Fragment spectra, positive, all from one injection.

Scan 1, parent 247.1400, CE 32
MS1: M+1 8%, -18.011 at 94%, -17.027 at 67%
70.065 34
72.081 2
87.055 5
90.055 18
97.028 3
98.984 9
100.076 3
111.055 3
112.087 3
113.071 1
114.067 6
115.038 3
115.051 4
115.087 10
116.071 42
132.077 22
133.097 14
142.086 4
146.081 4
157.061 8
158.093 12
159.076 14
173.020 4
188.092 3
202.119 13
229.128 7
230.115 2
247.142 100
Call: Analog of Targinine (CNC(=N)NCCCC(N)C(=O)O); mass difference +58.0055, +C2H2O2. Likely C9H18N4O4, observed as [M+H]+. The scaffold is a hypothesis. tR 0.7 min.
Annotated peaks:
70.065 C4H8N+
72.081 C4H10N+
112.087 C5H10N3+
115.051 C4H7N2O2+
115.087 C5H11N2O+
116.071 C5H10NO2+
132.077 C4H10N3O2+
133.097 C5H13N2O2+
158.093 C6H12N3O2+ (loss of C3H7NO2)
202.119 C8H16N3O3+ (loss of CH3NO)
247.142 C9H19N4O4+ (precursor)

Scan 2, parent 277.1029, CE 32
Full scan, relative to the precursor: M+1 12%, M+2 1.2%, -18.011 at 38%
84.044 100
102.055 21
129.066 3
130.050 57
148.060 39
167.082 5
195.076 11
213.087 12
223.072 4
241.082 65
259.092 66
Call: C10H17N2O7+; most likely C10H16N2O7 as [M+H]+. No structure assigned. Class: Carboxylic acids and derivatives. tR 0.8 min.
Annotated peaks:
84.044 C4H6NO+
102.055 C4H8NO2+
130.050 C5H8NO3+
148.060 C5H10NO4+
167.082 C8H11N2O2+
195.076 C9H11N2O3+ (loss of CH6O4)
213.087 C9H13N2O4+ (loss of CH2O2 + H2O)
223.072 C10H11N2O4+ (loss of 3 H2O)
241.082 C10H13N2O5+ (loss of 2 H2O)
259.092 C10H15N2O6+ (loss of H2O)
Chance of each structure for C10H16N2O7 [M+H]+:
Glu-glu, NC(CCC(=O)O)C(=O)NC(CCC(=O)O)C(=O)O, p=19%
.gamma.-Glutamyl-L-glutamic Acid, NC(CCC(=O)NC(CCC(=O)O)C(=O)O)C(=O)O, p=4%
not listed, p=77%

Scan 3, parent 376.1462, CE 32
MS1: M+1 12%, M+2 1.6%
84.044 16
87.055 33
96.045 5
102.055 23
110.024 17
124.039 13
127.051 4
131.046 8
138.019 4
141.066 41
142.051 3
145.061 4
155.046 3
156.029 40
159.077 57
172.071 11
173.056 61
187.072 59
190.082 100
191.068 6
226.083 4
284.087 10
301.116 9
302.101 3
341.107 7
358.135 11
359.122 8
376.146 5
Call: C13H22N5O8+; most likely C13H21N5O8 as [M+H]+. No structure assigned. tR 0.7 min.
Annotated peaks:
84.044 C4H6NO+
87.055 C3H7N2O+
96.045 C5H6NO+
102.055 C4H8NO2+
110.024 C5H4NO2+
124.039 C6H6NO2+
131.046 C4H7N2O3+
141.066 C6H9N2O2+
156.029 C6H6NO4+
159.077 C6H11N2O3+
172.071 C6H10N3O3+
173.056 C6H9N2O4+
187.072 C7H11N2O4+
190.082 C6H12N3O4+
284.087 C11H14N3O6+ (loss of C2H8N2O2)
358.135 C13H20N5O7+ (loss of H2O)
376.146 C13H22N5O8+ (precursor)
Chance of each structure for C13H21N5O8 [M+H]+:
NCC(=O)NC(CCC(=O)O)C(=O)NC(CC(N)=O)C(=O)NCC(=O)O (in silico), p=18%
not listed, p=82%

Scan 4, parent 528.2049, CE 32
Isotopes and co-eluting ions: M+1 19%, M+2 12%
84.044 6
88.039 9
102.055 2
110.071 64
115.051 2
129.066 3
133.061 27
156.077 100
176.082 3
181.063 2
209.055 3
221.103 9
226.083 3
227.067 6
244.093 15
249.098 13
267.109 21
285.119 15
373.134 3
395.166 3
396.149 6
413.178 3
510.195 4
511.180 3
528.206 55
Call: C20H30N7O10+; most likely C20H29N7O10 as [M+H]+. No structure assigned. Class: Polypeptides. tR 0.7 min.
Annotated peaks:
84.044 C4H6NO+
88.039 C3H6NO2+
110.071 C5H8N3+
133.061 C4H9N2O3+
156.077 C6H10N3O2+
227.067 C9H11N2O5+
244.093 C9H14N3O5+
249.098 C11H13N4O3+
267.109 C11H15N4O4+
285.119 C11H17N4O5+
528.206 C20H30N7O10+ (precursor)
Chance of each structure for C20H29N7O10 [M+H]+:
NC(=O)CCC(NC(=O)C(N)CC(=O)O)C(=O)NC(CCC(=O)O)C(=O)NC(Cc1cnc[nH]1)C(=O)O (in silico), p=21%
not listed, p=79%

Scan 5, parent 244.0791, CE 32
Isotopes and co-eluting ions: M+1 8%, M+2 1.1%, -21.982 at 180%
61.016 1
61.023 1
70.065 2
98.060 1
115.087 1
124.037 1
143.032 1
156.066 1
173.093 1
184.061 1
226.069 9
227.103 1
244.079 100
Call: C8H15NNaO6+; most likely C8H15NO6 as [M+Na]+. No structure assigned. tR 0.7 min.
Annotated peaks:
70.065 C4H8N+
98.060 C5H8NO+
124.037 C4H7NNaO2+
143.032 C4H8NaO4+
156.066 C7H10NO3+ (loss of CH5NaO3)
184.061 C8H10NO4+ (loss of H5NaO2)
226.069 C8H13NNaO5+ (loss of H2O)
244.079 C8H15NNaO6+ (precursor)
Chance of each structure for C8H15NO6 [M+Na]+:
N-Acetyl-D-Mannosamine, CC(=O)NC(C=O)C(O)C(O)C(O)CO, p=10%
N-acetylglucosamine, CC(=O)NC1C(O)OC(CO)C(O)C1O, p=6%
not listed, p=84%

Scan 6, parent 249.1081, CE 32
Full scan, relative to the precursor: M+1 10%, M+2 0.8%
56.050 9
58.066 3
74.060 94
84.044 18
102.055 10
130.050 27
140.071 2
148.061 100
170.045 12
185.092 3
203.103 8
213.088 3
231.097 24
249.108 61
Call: Composition C9H17N2O6+; not identified further. tR 0.7 min.
Annotated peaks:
56.050 C3H6N+
74.060 C3H8NO+
84.044 C4H6NO+
102.055 C4H8NO2+
130.050 C5H8NO3+
148.061 C5H10NO4+
170.045 C7H8NO4+ (loss of C2H9NO2)
203.103 C8H15N2O4+ (loss of CH2O2)
231.097 C9H15N2O5+ (loss of H2O)
249.108 C9H17N2O6+ (precursor)

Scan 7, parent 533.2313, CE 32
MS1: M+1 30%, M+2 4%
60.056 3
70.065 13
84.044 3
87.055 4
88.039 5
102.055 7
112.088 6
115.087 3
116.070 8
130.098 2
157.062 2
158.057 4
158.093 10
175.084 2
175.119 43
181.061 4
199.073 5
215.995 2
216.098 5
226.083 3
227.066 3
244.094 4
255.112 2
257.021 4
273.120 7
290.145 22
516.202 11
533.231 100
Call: C19H33N8O10+; most likely C19H32N8O10 as [M+H]+. No structure assigned. tR 0.7 min.
Annotated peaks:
70.065 C4H8N+
84.044 C4H6NO+
87.055 C3H7N2O+
88.039 C3H6NO2+
102.055 C4H8NO2+
112.088 C5H10N3+
115.087 C5H11N2O+
116.070 C5H10NO2+
130.098 C5H12N3O+
157.062 C6H9N2O3+
158.093 C6H12N3O2+
175.119 C6H15N4O2+
181.061 C8H9N2O3+
199.073 C9H7N6+
216.098 C8H14N3O4+
226.083 C9H12N3O4+
227.066 C9H11N2O5+
273.120 C10H17N4O5+
533.231 C19H33N8O10+ (precursor)

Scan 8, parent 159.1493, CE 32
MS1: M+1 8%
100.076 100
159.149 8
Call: C8H19N2O+; most likely C8H19N2O as [M]+. No structure assigned. tR 0.7 min.
Annotated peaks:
100.076 C5H10NO+ (loss of C3H9N)
159.149 C8H19N2O+ (precursor)
Chance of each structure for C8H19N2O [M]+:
3-acetamidopropyl(trimethyl)azanium, CC(=O)NCCC[N+](C)(C)C, p=48%
not listed, p=52%

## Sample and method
Instrument: Thermo Q Exactive HF-X Orbitrap
Run type: pooled QC
Sample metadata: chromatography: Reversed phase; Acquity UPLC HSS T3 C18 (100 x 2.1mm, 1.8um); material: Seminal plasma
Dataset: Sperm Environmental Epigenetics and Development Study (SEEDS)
